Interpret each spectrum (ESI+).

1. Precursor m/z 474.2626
{"peak_list": [[91.0541, 89, "C7H7+"], [95.0852, 56, "C7H11+"], [98.9843, 60, "H4O4P+"], [105.0695, 86, "C8H9+"], [119.0833, 116], [133.1005, 52], [157.1014, 65, "C12H13+"], [161.1330, 63, "C12H17+"], [173.1373, 50], [175.1508, 123], [216.0608, 105], [231.2129, 62], [241.1997, 76], [302.2500, 215], [303.2515, 58], [333.2430, 1000, "C21H33O3+ loss of C2H8NO4P"], [334.2448, 133]]}
Level 3: LPE 18:4 | C23H40NO7P | [M+H]+. The chain is known only by its carbons and double bonds. It comes off at 375 s.

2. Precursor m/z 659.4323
{"peak_list": [[109.1015, 1000, "C8H13+"], [119.0860, 205, "C9H11+"], [133.1013, 127, "C10H13+"], [135.0807, 228, "C9H11O+"], [137.0966, 117, "C9H13O+"], [143.0851, 138, "C11H11+"], [145.1011, 191, "C11H13+"], [147.0813, 300, "C10H11O+"], [149.0961, 196, "C10H13O+"], [157.1020, 250, "C12H13+"], [159.0794, 167], [159.1170, 173, "C12H15+"], [161.0968, 175, "C11H13O+"], [171.1166, 152, "C13H15+"], [173.1330, 155, "C13H17+"], [183.1158, 137], [185.1333, 178, "C14H17+"], [197.1336, 195, "C15H17+"], [199.1478, 184, "C15H19+"], [209.1322, 125, "C16H17+"], [213.1280, 278, "C15H17O+"], [223.1474, 121]]}
C42H58O6, seen as [M+H]+. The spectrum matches Fucoxanthin, CC(=O)OC1CC(C)(C)C(=C=CC(C)=CC=CC(C)=CC=CC=C(C)C=CC=C(C)C(=O)CC23OC2(C)CC(O)CC3(C)C)C(C)(O)C1 (MSI level 2). It comes off at 516 s.

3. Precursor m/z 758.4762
{"peak_list": [[184.0736, 1000, "C5H15NO4P+"], [185.0773, 40], [333.2433, 55, "C21H33O3+"], [617.4566, 219], [618.4604, 109], [619.4601, 25]]}
Level 4: C43H69NO8P+. It comes off at 562 s.

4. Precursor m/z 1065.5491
{"peak_list": [[85.0300, 69], [115.0751, 91, "C6H11O2+"], [127.0383, 194, "C6H7O3+"], [145.0487, 453], [163.0605, 698, "C6H11O5+"], [167.1081, 132], [255.2115, 634, "C19H27+"], [256.2126, 149], [273.2215, 1000, "C19H29O+"], [274.2262, 228], [285.2598, 110], [325.1126, 249, "C12H21O10+"], [399.3277, 184, "C27H43O2+"], [417.3374, 662, "C27H45O3+"], [418.3376, 193], [435.2759, 273, "C25H39O6+"], [436.2832, 91], [579.3896, 195], [580.3854, 88], [903.4940, 269, "C45H75O18+ loss of C6H10O5"], [904.4984, 132], [1065.5503, 782, "C51H85O23+ (precursor)"]]}
Composition C51H85O23+; not identified further. Confidence 1.00. It comes off at 272 s.

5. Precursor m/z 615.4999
{"peak_list": [[123.1174, 30], [131.0853, 31], [133.1016, 30], [145.1019, 42, "C11H13+"], [159.1165, 34], [173.1331, 36], [175.1469, 38], [187.1486, 41, "C14H19+"], [201.1637, 108, "C15H21+"], [239.2377, 30], [257.2462, 44], [267.2108, 149, "C20H27+"], [268.2120, 42], [285.2220, 244, "C20H29O+"], [286.2249, 55], [313.2742, 1000, "C19H37O3+"], [314.2773, 196], [315.2800, 41], [359.2593, 124, "C23H35O3+"], [360.2609, 37], [401.2696, 27], [615.4973, 91, "C39H67O5+ (precursor)"]]}
Ion C39H67O5+, likely [M+H]+ of C39H66O5; structure open. Likely class: Glycerolipids. Confidence 0.98. It comes off at 641 s.

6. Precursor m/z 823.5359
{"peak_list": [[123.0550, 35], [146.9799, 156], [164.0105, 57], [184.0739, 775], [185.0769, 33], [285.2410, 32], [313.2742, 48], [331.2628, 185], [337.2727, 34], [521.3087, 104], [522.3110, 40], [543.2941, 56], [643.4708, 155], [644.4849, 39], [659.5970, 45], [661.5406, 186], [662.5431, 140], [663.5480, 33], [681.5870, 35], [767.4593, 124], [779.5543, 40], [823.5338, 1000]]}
No annotation. It comes off at 625 s.

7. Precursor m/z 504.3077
{"peak_list": [[93.0689, 31], [95.0859, 73, "C7H11+"], [107.0888, 34], [109.1026, 68], [121.0984, 43], [123.1185, 36], [131.0869, 31], [133.1022, 40, "C10H13+"], [135.1153, 30], [161.1295, 31], [176.9939, 58], [195.0034, 114], [289.2511, 36], [311.2626, 57], [332.2962, 43, "C22H38NO+ loss of C3H9O6P"], [363.2896, 1000, "C23H39O3+ loss of C2H8NO4P"], [364.2937, 372], [365.2838, 39]]}
Lipid: LPE 20:3 (C25H46NO7P, [M+H]+). It comes off at 416 s.

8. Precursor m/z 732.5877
{"peak_list": [[85.1023, 64, "C6H13+"], [111.1148, 23], [141.1653, 30], [155.1722, 28], [184.0744, 344, "C5H15NO4P+"], [265.2490, 31], [308.2971, 88], [309.3025, 27], [339.2875, 38], [425.3055, 35], [456.3614, 27], [474.3789, 89], [498.3835, 25], [591.5716, 1000, "C39H75O3+ loss of C2H8NO4P"], [592.5745, 388], [593.5781, 54], [595.4725, 57, "C32H68O7P+ loss of C9H15N"], [603.5388, 60], [604.5362, 32], [729.5433, 117], [730.5543, 38], [732.5952, 25, "C41H83NO7P+ (precursor)"]]}
Composition C41H83NO7P+; not identified further. Confidence 0.97. It comes off at 612 s.

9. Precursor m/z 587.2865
{"peak_list": [[180.1049, 22], [285.1235, 47, "C16H17N2O3+"], [286.1280, 56], [297.1292, 40], [299.1389, 64, "C17H19N2O3+"], [302.1413, 47], [392.2001, 96], [436.1895, 24], [450.2022, 589, "C25H28N3O5+ loss of C8H11NO"], [451.2076, 161], [452.2101, 28], [464.2191, 1000, "C26H30N3O5+ loss of C7H9NO"], [465.2256, 573, "C26H31N3O5+•"], [466.2275, 152], [587.2885, 141, "C33H39N4O6+ (precursor)"]]}
Ion C33H39N4O6+, likely [M+H]+ of C33H38N4O6; structure open. Likely class: Tetrapyrroles and derivatives. Confidence 0.99. It comes off at 306 s.
Candidates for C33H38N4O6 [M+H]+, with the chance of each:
C=CC1=C(C)C(Cc2[nH]c(C=c3[nH]c(=CC4=NC(=O)C(C)C4=CC)c(C)c3CCC(=O)O)c(CCC(=O)O)c2C)NC1=O 30%
something else 70%

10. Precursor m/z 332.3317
{"peak_list": [[91.0543, 583, "C7H7+"], [92.0578, 73], [149.0593, 248], [240.2688, 994, "C16H34N+ loss of C7H8"], [241.2752, 88], [332.3320, 1000, "C23H42N+ (precursor)"]]}
Composition C23H42N+; not identified further. Confidence 1.00. It comes off at 456 s.

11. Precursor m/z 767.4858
{"peak_list": [[97.0637, 32], [97.1020, 47, "C7H13+"], [105.0692, 42, "C8H9+"], [111.1164, 31], [119.0844, 32], [121.1010, 34], [131.0851, 37], [145.0991, 32], [147.1186, 33], [155.0109, 34], [159.1165, 47, "C12H15+"], [184.0740, 172, "C9H12O4+•"], [201.1626, 48], [267.2122, 63, "C20H27+"], [311.2579, 708, "C19H35O3+"], [312.2619, 148], [359.2551, 58], [365.2660, 72], [595.4741, 1000, "C39H63O4+ loss of C3H9O6P"], [596.4764, 442], [597.4789, 135], [623.5015, 37]]}
Ion C42H72O10P+, likely [M+H]+ of C42H71O10P; structure open. Confidence 0.96. It comes off at 792 s.

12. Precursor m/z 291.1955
{"peak_list": [[93.0708, 172, "C7H9+ loss of C11H18O3"], [105.0703, 310, "C8H9+ loss of C10H18O3"], [107.0857, 162, "C8H11+ loss of C10H16O3"], [109.0664, 419], [119.0890, 164], [121.1018, 930, "C9H13+ loss of C9H14O3"], [123.0823, 117], [133.1017, 183, "C10H13+ loss of C8H14O3"], [135.0805, 125, "C9H11O+ loss of C9H16O2"], [143.0862, 171, "C11H11+ loss of C7H16O3"], [145.1015, 154, "C11H13+ loss of C7H14O3"], [147.1162, 135, "C11H15+ loss of C7H12O3"], [149.0970, 517, "C10H13O+ loss of C8H14O2"], [156.0927, 167], [157.1020, 189, "C12H13+ loss of C6H14O3"], [167.1073, 1000, "C10H15O2+ loss of C8H12O"], [171.1167, 164, "C13H15+ loss of C5H12O3"], [173.1324, 170, "C13H17+ loss of C5H10O3"], [182.1098, 126], [189.1284, 128, "C13H17O+ loss of C5H10O2"], [197.1346, 134], [233.1525, 118]]}
Composition C18H27O3+; not identified further. Confidence 1.00. It comes off at 295 s.

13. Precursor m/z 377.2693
{"peak_list": [[91.0546, 303, "C7H7+"], [105.0697, 339, "C8H9+"], [117.0702, 307, "C9H9+"], [119.0868, 493], [121.1022, 290, "C9H13+"], [131.0852, 673, "C10H11+"], [133.1020, 656, "C10H13+"], [135.1169, 364, "C10H15+"], [143.0858, 318, "C11H11+"], [145.1017, 646, "C11H13+"], [147.1171, 514, "C11H15+"], [159.1176, 643, "C12H15+"], [161.1332, 363, "C12H17+"], [173.1327, 454, "C13H17+"], [175.1493, 428, "C13H19+"], [183.1178, 309, "C14H15+ loss of C9H22O4"], [187.1491, 468, "C14H19+ loss of C9H18O4"], [197.1337, 274, "C15H17+ loss of C8H20O4"], [201.1644, 632, "C15H21+ loss of C8H16O4"], [267.2121, 571, "C20H27+ loss of C3H10O4"], [285.2214, 1000, "C20H29O+ loss of C3H8O3"], [377.2695, 355, "C23H37O4+ (precursor)"]]}
Composition C23H37O4+; not identified further. Confidence 0.99. It comes off at 413 s.

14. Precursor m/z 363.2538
{"peak_list": [[71.0495, 59, "C4H7O+"], [83.0863, 36], [85.1007, 40, "C6H13+"], [105.0707, 82, "C8H9+"], [109.1016, 1000, "C8H13+"], [110.1037, 60], [119.0855, 251, "C9H11+"], [120.0880, 36], [127.1122, 81, "C8H15O+"], [135.0806, 90, "C9H11O+"], [137.0956, 133, "C9H13O+"], [142.0755, 35], [147.0800, 53, "C10H11O+"], [147.1176, 195, "C11H15+"], [151.1118, 43, "C10H15O+"], [160.0886, 113, "C11H12O+•"], [163.1130, 37], [165.1282, 40], [175.1121, 357, "C12H15O+ loss of C10H20O3"], [176.1132, 42], [193.1231, 112, "C12H17O2+ loss of C10H18O2"], [207.1404, 47]]}
Composition C22H35O4+; not identified further. Confidence 1.00. It comes off at 332 s.

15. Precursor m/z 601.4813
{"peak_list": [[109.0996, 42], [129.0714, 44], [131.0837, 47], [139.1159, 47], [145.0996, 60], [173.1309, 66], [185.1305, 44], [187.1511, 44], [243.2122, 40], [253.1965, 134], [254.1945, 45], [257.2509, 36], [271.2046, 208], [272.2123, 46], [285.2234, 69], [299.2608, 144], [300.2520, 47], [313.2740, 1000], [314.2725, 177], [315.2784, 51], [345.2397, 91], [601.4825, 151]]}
Unassigned. It comes off at 595 s.

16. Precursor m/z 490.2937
{"peak_list": [[104.1077, 154, "C5H14NO+"], [105.1127, 30], [125.0005, 52, "C2H6O4P+"], [184.0726, 1000, "C9H12O4+•"], [185.0783, 67], [203.0515, 31], [258.1120, 34], [307.2300, 32], [308.1237, 35], [472.2819, 31], [490.2975, 105, "C24H45NO7P+ (precursor)"]]}
[M+H]+ of LPC 16:3, C24H44NO7P (rule-based lipid annotation). It comes off at 362 s.

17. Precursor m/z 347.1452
{"peak_list": [[185.0921, 104, "C8H13N2O3+ loss of C6H10O5"], [186.0999, 196], [187.0845, 53], [195.0773, 53, "C9H11N2O3+ loss of C5H12O5"], [197.0921, 110, "C9H13N2O3+ loss of C5H10O5"], [199.1078, 88, "C9H15N2O3+ loss of C5H8O5"], [200.1152, 294], [209.0927, 73, "C10H13N2O3+ loss of C4H10O5"], [227.1029, 81, "C10H15N2O4+ loss of C4H8O4"], [230.0903, 68, "C9H14N2O5+•"], [231.0735, 60], [241.0826, 62, "C10H13N2O5+ loss of C4H10O3"], [243.0970, 108], [244.1054, 118, "C10H16N2O5+•"], [244.1418, 112], [270.1196, 50, "C9H20NO8+ loss of C5H3N"], [287.0884, 82, "C11H15N2O7+ loss of C3H8O"], [288.0936, 61], [288.1310, 93], [303.1188, 595, "C12H19N2O7+ loss of C2H4O"], [304.1214, 61], [347.1447, 1000, "C14H23N2O8+ (precursor)"]]}
C14H22N2O8, [M+H]+: Porphyra-334 or an isomer (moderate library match). COC1=C(NC(C(=O)O)C(C)O)CC(O)(CO)CC1=NCC(=O)O. It comes off at 19 s.

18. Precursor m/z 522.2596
{"peak_list": [[104.1086, 102], [120.9660, 44], [176.9929, 48, "C3H7NaO5P+"], [184.0744, 447], [185.0741, 69], [195.0024, 86, "C3H9NaO6P+"], [228.9838, 39], [341.1843, 59], [359.2604, 75, "C23H35O3+ loss of C2H7NNaO4P"], [381.2383, 62], [399.2546, 89], [400.2547, 40], [461.2096, 176], [477.1751, 111], [478.1791, 65], [479.2171, 1000, "C23H37NaO7P+ loss of C2H5N"], [480.2213, 324], [481.2256, 49], [495.1881, 67], [519.3316, 54], [520.3301, 39], [522.2582, 104, "C25H42NNaO7P+ (precursor)"]]}
Composition C25H42NNaO7P+; not identified further. Confidence 0.95. It comes off at 392 s.

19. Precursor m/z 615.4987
{"peak_list": [[95.0866, 32], [131.0859, 26], [135.1171, 28], [145.1010, 26], [159.1162, 41, "C12H15+"], [161.1328, 28], [173.1329, 35], [175.1489, 46, "C13H19+"], [185.1325, 29], [187.1486, 51, "C14H19+"], [201.1636, 101, "C15H21+"], [239.2378, 44, "C16H31O+"], [257.2463, 39], [267.2112, 149, "C20H27+"], [268.2133, 36], [285.2216, 233, "C20H29O+"], [286.2232, 38], [313.2740, 1000, "C19H37O3+"], [314.2776, 212], [359.2581, 109, "C23H35O3+"], [360.2651, 28], [615.4979, 73, "C39H67O5+ (precursor)"]]}
Ion C39H67O5+, likely [M+H]+ of C39H66O5; structure open. Confidence 0.98. It comes off at 608 s.

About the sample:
Source given for the study: food metagenome
Acquired on: maXis
Material: food
Extract: ethanol-water
Method: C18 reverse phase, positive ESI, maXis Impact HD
Project: GFOP - Food - Plate1-26;28
MassIVE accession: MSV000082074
